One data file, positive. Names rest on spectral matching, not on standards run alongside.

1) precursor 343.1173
[125.023,0.8] "C6H5O3+"
[153.017,0.8] "C7H5O4+"
[181.014,1.1] "C8H5O5+"
[239.068,0.7] "C15H11O3+"
[253.086,0.9] "C16H13O3+"
[256.069,1.0]
[266.054,0.8]
[267.062,1.0] "C16H11O4+"
[281.078,2.4] "C17H13O4+"
[282.088,4.8]
[284.066,2.3]
[285.076,4.6] "C16H13O5+"
[297.077,6.0] "C17H13O5+"
[298.074,0.9]
[299.090,5.7] "C17H15O5+"
[300.093,0.8]
[309.076,1.8] "C18H13O5+"
[310.081,3.5]
[311.055,1.2]
[311.091,1.6] "C18H15O5+"
[312.097,0.7]
[313.070,19.4] "C17H13O6+"
[314.075,2.6]
[315.079,0.8]
[327.086,5.1] "C18H15O6+"
[328.095,5.9]
[329.103,1.1]
[343.117,100.0] "precursor"
-> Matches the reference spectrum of Scutellarein tetramethyl ether. Formula C19H18O6, ion [M+H]+, structure COc1ccc(-c2cc(=O)c3c(OC)c(OC)c(OC)cc3o2)cc1. Retention time: 5.3 min.

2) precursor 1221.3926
[75.043,3.6]
[195.026,7.7]
[286.041,14.9]
[287.046,3.8]
[301.070,100.0] "C16H13O6+"
[302.074,21.2]
[303.085,36.8] "C16H15O6+"
[304.088,4.1]
[325.120,3.9]
[327.087,6.2] "C18H15O6+"
[413.120,3.5]
[431.134,8.8] "C22H23O9+"
[439.080,3.8]
[449.147,11.4] "C15H29O15+"
[450.147,7.3]
[463.121,33.6] "C22H23O11+"
[464.131,7.0]
[465.142,16.4]
[466.144,3.5]
[473.152,3.6]
[609.182,56.2]
[610.192,13.5]
[610.243,4.7]
[611.217,3.9]
[612.205,3.9]
[614.165,4.2]
[917.102,4.2] "C35H33O29+"
[972.724,4.9]
-> Composition C56H69O30+; not identified further. Confidence 1.00. Retention time: 2.8 min.

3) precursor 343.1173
[105.032,1.1]
[135.043,0.9] "C8H7O2+"
[153.018,1.1] "C7H5O4+"
[175.109,0.7]
[239.067,1.4]
[242.048,0.8]
[255.062,0.7]
[256.070,1.1]
[270.038,0.7]
[281.077,2.6]
[282.087,1.8]
[283.065,1.2]
[284.088,0.7]
[285.073,3.3] "C16H13O5+"
[297.074,3.9] "C17H13O5+"
[299.093,4.4] "C17H15O5+"
[309.080,1.4]
[310.081,2.8]
[311.059,1.7]
[311.091,1.1] "C18H15O5+"
[312.085,1.1]
[313.071,16.6] "C17H13O6+"
[314.073,2.7]
[327.083,4.2] "C18H15O6+"
[328.091,2.3]
[329.090,1.1]
[329.112,1.1]
[343.117,100.0] "precursor"
-> [M+H]+ of C19H18O6. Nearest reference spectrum Scutellarein tetramethyl ether, COc1ccc(-c2cc(=O)c3c(OC)c(OC)c(OC)cc3o2)cc1; the fit is partial, so an isomer is as likely. Retention time: 5.3 min.

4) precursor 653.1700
[85.025,4.4]
[103.036,3.6]
[127.038,6.1] "C6H7O3+"
[145.050,5.6] "C6H9O4+"
[253.079,2.3]
[271.079,3.9]
[273.036,2.1]
[316.025,2.3]
[318.038,2.9]
[332.053,15.1]
[333.057,3.0]
[347.075,100.0] "C17H15O8+"
[348.076,32.0]
[348.121,2.5]
[349.071,5.1] "C20H13O6+"
[349.096,2.7]
[406.022,2.4]
[436.164,3.3]
[455.166,2.5]
[465.039,3.9]
[471.882,2.9]
[477.058,2.2]
[541.480,2.8]
[553.395,3.0]
[563.559,2.2]
[569.554,2.7]
[603.174,3.2]
[653.175,4.2] "precursor"
-> Ion C29H33O17+, likely [M+H]+ of C29H32O17; structure open. Confidence 0.95. Retention time: 3.0 min.
Ranked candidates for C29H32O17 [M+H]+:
- COc1cc(-c2oc3c(OC)c(O)cc(O)c3c(=O)c2OC2OC(COC(=O)CC(C)(O)CC(=O)O)C(O)C(O)C2O)ccc1O, p=0.29
- COc1cc(-c2oc3cc(O)c(OC)c(O)c3c(=O)c2OC2OC(COC(=O)CC(C)(O)CC(=O)O)C(O)C(O)C2O)ccc1O (in silico), p=0.07
- something else, p=0.64

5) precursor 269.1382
[79.056,6.5]
[105.066,4.5]
[107.085,70.2] "C8H11+"
[117.069,5.6] "C9H9+"
[125.063,5.8]
[135.079,69.5] "C9H11O+"
[137.095,5.8] "C9H13O+"
[139.999,4.5]
[153.085,10.7]
[157.025,6.7]
[162.872,4.7]
[163.075,100.0] "C10H11O2+"
[164.079,17.4]
[165.035,7.8]
[167.103,12.9]
[168.052,9.4]
[177.102,7.8]
[178.097,8.0]
[181.122,73.9] "C11H17O2+"
[182.122,16.7]
[183.118,6.2]
[195.100,14.3] "C11H15O3+"
[199.078,4.7]
[208.043,8.7]
[208.129,4.7]
[209.110,22.3]
[210.121,12.9]
[241.141,26.7] "C13H21O4+"
-> Composition C14H21O5+; not identified further. Confidence 1.00. Retention time: 5.7 min.

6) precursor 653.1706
[85.028,3.9]
[103.040,3.4]
[127.036,16.3]
[177.053,8.8] "C10H9O3+"
[187.058,3.2]
[197.015,3.6]
[215.034,3.5]
[261.022,3.5]
[271.083,2.9]
[289.013,3.8]
[307.086,2.6]
[332.053,37.1]
[333.053,6.9]
[347.076,100.0] "C17H15O8+"
[347.163,4.5] "C23H23O3+"
[348.082,17.4]
[355.131,4.1] "C24H19O3+"
[407.241,3.1]
[433.100,2.6]
[486.280,3.4]
[493.137,3.8]
[515.707,2.8]
[538.911,3.1]
[547.085,4.2]
[555.159,3.4]
[571.193,3.1]
[615.247,2.6]
[650.189,4.2]
-> Ion C29H33O17+, likely [M+H]+ of C29H32O17; structure open. Confidence 0.94. Retention time: 3.0 min.
Ranked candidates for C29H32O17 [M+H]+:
- COc1cc(-c2oc3c(OC)c(O)cc(O)c3c(=O)c2OC2OC(COC(=O)CC(C)(O)CC(=O)O)C(O)C(O)C2O)ccc1O, p=0.29
- COc1cc(-c2oc3cc(O)c(OC)c(O)c3c(=O)c2OC2OC(COC(=O)CC(C)(O)CC(=O)O)C(O)C(O)C2O)ccc1O (in silico), p=0.07
- something else, p=0.64

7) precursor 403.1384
[140.988,7.0]
[166.020,5.6]
[183.031,5.6]
[201.095,4.9]
[210.065,7.0]
[225.086,5.6]
[258.041,6.7]
[276.935,5.6]
[285.960,5.2]
[299.094,4.7]
[300.062,4.9]
[301.079,6.1]
[312.071,4.9]
[328.083,8.5]
[330.069,6.7]
[339.091,6.3]
[344.089,4.5]
[349.242,6.1]
[352.260,5.2]
[355.081,6.3] "C19H15O7+"
[359.115,6.1]
[371.096,7.4]
[373.090,58.4] "C19H17O8+"
[374.098,31.9]
[376.102,5.4]
[388.110,10.8]
[389.107,5.2]
[403.139,100.0] "precursor"
-> Ion C21H23O8+, likely [M+H]+ of C21H22O8; structure open. Confidence 0.95. Retention time: 5.3 min.
Ranked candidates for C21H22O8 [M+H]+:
- Nobiletin, COc1ccc(-c2cc(=O)c3c(OC)c(OC)c(OC)c(OC)c3o2)cc1OC, p=0.07
- Hexamethylquercetagetin, COc1ccc(-c2oc3cc(OC)c(OC)c(OC)c3c(=O)c2OC)cc1OC, p=0.07
- COc1ccc(OC)c(-c2cc(=O)c3c(OC)c(OC)c(OC)c(OC)c3o2)c1, p=0.05
- something else, p=0.81

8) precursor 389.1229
[143.090,3.9]
[177.057,3.3]
[183.030,4.2]
[213.080,4.0]
[241.068,3.7] "C11H13O6+"
[255.171,4.8]
[275.080,2.9]
[287.062,2.9]
[295.906,2.9]
[298.047,3.1]
[298.084,2.8]
[313.077,3.3]
[314.053,3.1]
[315.045,2.9]
[316.077,3.3]
[329.208,2.9]
[331.048,3.9]
[343.096,4.2]
[344.064,3.6]
[344.100,3.6]
[345.055,3.9]
[359.077,59.9] "C18H15O8+"
[360.072,6.0]
[361.088,11.8] "C18H17O8+"
[374.063,3.1]
[374.103,12.7]
[376.084,3.7]
[389.124,100.0] "precursor"
-> Ion C20H21O8+, likely [M+H]+ of C20H20O8; structure open. Confidence 0.96. Retention time: 4.6 min.

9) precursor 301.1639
[91.062,3.4]
[107.085,34.9] "C8H11+"
[109.100,6.0] "C8H13+"
[117.066,2.8]
[135.081,77.3] "C9H11O+"
[136.082,7.2]
[145.062,4.8]
[163.076,100.0] "C10H11O2+"
[164.078,10.2]
[167.107,12.7] "C10H15O2+"
[181.085,2.7]
[181.121,80.3] "C11H17O2+"
[182.127,6.1]
[191.107,5.8] "C12H15O2+"
[195.102,14.7] "C11H15O3+"
[196.107,3.4]
[209.119,45.2]
[210.118,5.0]
[213.112,2.7]
[214.995,2.2]
[227.126,8.3] "C12H19O4+"
[237.110,8.6] "C13H17O4+"
[241.143,79.2] "C13H21O4+"
[242.149,16.4]
[243.157,2.2]
[269.139,30.1] "C14H21O5+"
[270.142,13.0]
-> Ion C15H25O6+, likely [M+H]+ of C15H24O6; structure open. Confidence 0.97. Retention time: 5.7 min.

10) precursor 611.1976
[85.028,11.6] "C4H5O2+"
[129.054,12.0] "C6H9O3+"
[147.065,8.4] "C6H11O4+"
[153.018,13.0] "C7H5O4+"
[177.055,9.0] "C10H9O3+"
[179.033,2.0] "C9H7O4+"
[195.029,4.4] "C9H7O5+"
[263.054,2.4] "C13H11O6+"
[281.067,2.8]
[301.070,7.1]
[303.086,100.0] "C16H15O6+"
[304.090,17.0]
[305.092,2.3]
[345.096,6.5] "C18H17O7+"
[369.095,2.3] "C20H17O7+"
[413.124,6.2] "C22H21O8+"
[414.127,2.2]
[431.133,7.1] "C22H23O9+"
[449.143,11.4] "C22H25O10+"
[450.151,2.4]
[463.124,4.9]
[465.140,17.4] "C22H25O11+"
[466.143,4.5]
[609.183,2.5]
-> Hesperidin, C28H34O15, [M+H]+, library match (level 2). SMILES C1(C)OC(OCC2OC(Oc3cc(O)c4c(c3)OC(c3ccc(OC)c(O)c3)CC4=O)C(O)C(O)C2O)C(O)C(O)C1O Stereochemistry is not determined. Retention time: 2.7 min.

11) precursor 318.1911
[107.085,35.8] "C8H11+"
[117.061,4.5]
[125.099,3.4]
[135.080,39.2] "C9H11O+"
[136.088,6.8]
[145.064,7.2] "C10H9O+"
[153.051,3.0]
[163.075,57.1] "C10H11O2+"
[165.026,6.0]
[167.109,11.9]
[174.054,7.8] "C10H8NO2+"
[177.088,4.1]
[181.121,65.8] "C11H17O2+"
[182.130,8.0]
[191.111,15.5]
[195.099,28.3]
[209.120,22.3]
[210.123,4.8]
[227.115,3.6]
[228.120,3.7]
[237.122,5.0]
[241.145,64.4] "C13H21O4+"
[242.149,6.0]
[249.996,4.1]
[255.119,5.7]
[269.137,100.0] "C14H21O5+"
[269.198,5.0]
[270.148,12.6]
-> Ion C15H28NO6+, likely [M+NH4]+ of C15H24O6; structure open. Confidence 0.94. Retention time: 5.7 min.

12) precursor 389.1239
[163.074,0.7] "C10H11O2+"
[165.053,0.9] "C9H9O3+"
[169.011,1.7]
[197.006,2.8] "C8H5O6+"
[215.018,0.6] "C8H7O7+"
[227.059,0.5]
[315.047,0.5]
[316.057,0.6]
[326.042,0.6]
[327.086,0.8] "C18H15O6+"
[328.099,0.7]
[331.082,1.3] "C17H15O7+"
[341.065,7.2] "C18H13O7+"
[342.071,1.3]
[343.048,1.1]
[343.086,0.7]
[344.059,0.9]
[356.093,2.4]
[359.077,22.2] "C18H15O8+"
[360.077,3.8]
[373.094,1.4] "C19H17O8+"
[374.098,3.3]
[375.105,1.3]
[389.124,100.0] "precursor"
-> [M+H]+, C20H20O8, COc1ccc(-c2cc(=O)c3c(O)c(OC)c(OC)c(OC)c3o2)cc1OC, 5-Demethylnobiletin [level 2]. Retention time: 6.0 min.

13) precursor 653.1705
[85.027,2.8]
[99.044,3.2]
[109.026,3.8]
[127.038,3.6]
[145.058,3.0]
[161.027,2.3]
[163.052,2.3]
[187.062,4.7]
[205.066,3.1]
[233.046,2.0]
[243.030,3.2]
[271.080,4.1] "C12H15O7+"
[273.043,2.2]
[301.029,2.9]
[307.104,2.2]
[315.048,2.0]
[317.036,2.7]
[332.052,14.3]
[346.078,2.5]
[347.075,100.0] "C17H15O8+"
[348.078,20.6]
[349.077,5.9]
[534.575,2.3]
-> Composition C29H33O17+; not identified further. Confidence 1.00. Retention time: 2.9 min.

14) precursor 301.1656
[107.085,97.3] "C8H11+"
[117.070,6.0] "C9H9+"
[118.005,4.5]
[133.085,4.7] "C6H13O3+"
[135.079,66.7] "C9H11O+"
[136.083,5.2]
[137.079,5.5]
[153.091,6.2] "C9H13O2+"
[163.076,88.8] "C10H11O2+"
[165.078,4.7]
[167.107,14.2] "C10H15O2+"
[181.122,100.0] "C11H17O2+"
[182.124,12.2]
[189.101,4.7]
[195.104,24.1]
[196.105,15.9]
[207.054,6.2]
[209.118,24.1] "C12H17O3+"
[213.120,6.2]
[240.137,8.0]
[241.146,85.3]
[242.144,6.2]
[243.149,4.7]
[253.063,9.7]
[255.129,6.7]
[269.139,48.0] "C14H21O5+"
[270.143,17.4]
[271.138,7.2]
-> Ion C15H25O6+, likely [M+H]+ of C15H24O6; structure open. Confidence 0.96. Retention time: 5.7 min.

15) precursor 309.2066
[85.023,8.4]
[109.068,9.1]
[113.057,43.3]
[129.072,8.0]
[133.105,6.4]
[134.944,6.4]
[135.080,9.3] "C9H11O+"
[149.099,6.4]
[156.037,5.7]
[157.039,6.4]
[161.136,7.3]
[175.010,5.7]
[177.130,6.1]
[178.060,6.4]
[187.011,8.9]
[189.089,6.6]
[189.128,10.5] "C13H17O+"
[195.916,6.6]
[199.028,6.1]
[211.065,6.1]
[224.107,8.7]
[251.118,7.1]
[261.101,7.1]
[270.191,6.1]
[273.184,19.4] "C18H25O2+"
[289.127,10.7]
[291.152,6.1]
[291.195,100.0] "C18H27O3+"
-> Composition C18H29O4+; not identified further. Confidence 0.97. Retention time: 5.4 min.

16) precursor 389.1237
[163.068,1.5]
[169.008,1.5]
[197.008,2.6] "C8H5O6+"
[261.034,0.7]
[263.084,0.8]
[284.071,0.8]
[287.049,1.0]
[300.144,0.8]
[301.031,0.8]
[301.158,0.8]
[313.071,1.1] "C17H13O6+"
[328.091,1.0]
[329.075,0.7]
[331.080,0.8] "C17H15O7+"
[341.066,7.1] "C18H13O7+"
[342.067,0.8]
[343.046,2.0]
[344.051,2.7]
[345.053,1.0]
[345.107,0.9]
[359.037,0.9]
[359.076,21.5] "C18H15O8+"
[360.084,4.3]
[361.078,0.9]
[373.094,3.6]
[374.098,3.8]
[387.197,0.8]
[389.124,100.0] "precursor"
-> Formula C20H20O8, ion [M+H]+. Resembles 5-Demethylnobiletin (COc1ccc(-c2cc(=O)c3c(O)c(OC)c(OC)c(OC)c3o2)cc1OC) but not peak for peak; possibly an isomer. Retention time: 6.0 min.

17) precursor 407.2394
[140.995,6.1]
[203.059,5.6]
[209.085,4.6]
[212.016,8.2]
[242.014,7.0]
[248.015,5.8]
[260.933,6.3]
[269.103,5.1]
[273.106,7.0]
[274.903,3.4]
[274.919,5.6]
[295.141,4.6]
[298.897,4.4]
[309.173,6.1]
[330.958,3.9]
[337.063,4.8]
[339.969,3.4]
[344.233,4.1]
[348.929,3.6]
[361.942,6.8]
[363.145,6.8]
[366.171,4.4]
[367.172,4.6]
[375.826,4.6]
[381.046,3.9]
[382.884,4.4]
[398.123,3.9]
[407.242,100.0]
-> Not annotated. Retention time: 5.4 min.

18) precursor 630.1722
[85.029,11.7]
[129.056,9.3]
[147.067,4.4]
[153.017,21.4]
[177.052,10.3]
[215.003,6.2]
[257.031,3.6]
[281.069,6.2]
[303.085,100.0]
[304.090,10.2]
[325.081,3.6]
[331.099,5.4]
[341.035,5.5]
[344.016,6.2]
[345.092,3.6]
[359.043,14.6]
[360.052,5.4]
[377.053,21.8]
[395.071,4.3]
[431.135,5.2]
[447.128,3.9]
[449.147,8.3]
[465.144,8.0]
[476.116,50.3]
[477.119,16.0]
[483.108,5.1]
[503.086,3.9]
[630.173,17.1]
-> No annotation. Retention time: 2.8 min.

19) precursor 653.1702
[103.038,5.7] "C4H7O3+"
[127.038,10.6] "C6H7O3+"
[145.049,8.9] "C6H9O4+"
[169.010,2.3]
[177.032,2.6]
[187.071,2.1]
[205.075,2.2]
[245.907,2.5]
[271.060,3.3]
[271.083,4.5]
[272.029,3.2]
[280.158,2.2]
[303.081,2.3]
[307.089,2.2]
[315.060,2.8]
[317.028,6.4] "C15H9O8+"
[331.044,2.5]
[332.054,18.2]
[333.064,4.5] "C9H17O13+"
[347.075,100.0] "C17H15O8+"
[348.082,13.5]
[349.073,4.0] "C13H17O11+"
[487.012,2.1]
[552.052,2.2]
[573.000,2.1]
-> Composition C29H33O17+; not identified further. Confidence 1.00. Retention time: 2.9 min.

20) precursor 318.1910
[107.065,5.7]
[107.085,19.6] "C8H11+"
[115.055,8.8] "C9H7+"
[121.101,6.0] "C9H13+"
[125.094,6.5]
[135.080,52.5] "C9H11O+"
[136.083,7.1]
[160.061,14.8] "C6H10NO4+"
[163.076,62.2]
[167.106,10.5] "C10H15O2+"
[170.057,7.7]
[176.106,9.4]
[181.018,7.1]
[181.086,10.2]
[181.122,77.0] "C11H17O2+"
[188.074,7.7]
[195.102,17.6]
[209.115,12.8] "C12H17O3+"
[227.126,8.8] "C12H19O4+"
[240.745,5.7]
[241.143,90.3] "C13H21O4+"
[242.141,5.7]
[255.126,13.9]
[268.237,5.7]
[269.137,100.0] "C14H21O5+"
[269.177,8.2]
[270.140,25.3]
[301.156,6.0]
-> Ion C15H28NO6+, likely [M+NH4]+ of C15H24O6; structure open. Confidence 0.93. Retention time: 5.8 min.

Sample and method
Organism or sample type: Citrus sinensis
Instrument: maXis 4G
Study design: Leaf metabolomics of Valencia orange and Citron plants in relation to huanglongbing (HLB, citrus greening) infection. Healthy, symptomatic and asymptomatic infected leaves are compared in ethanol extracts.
This injection: extract: ethanol; strain: Valencia orange; material: leaf
Title: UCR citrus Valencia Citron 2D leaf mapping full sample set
Keywords: citrus, HLB, greening, leaf, orange, citron
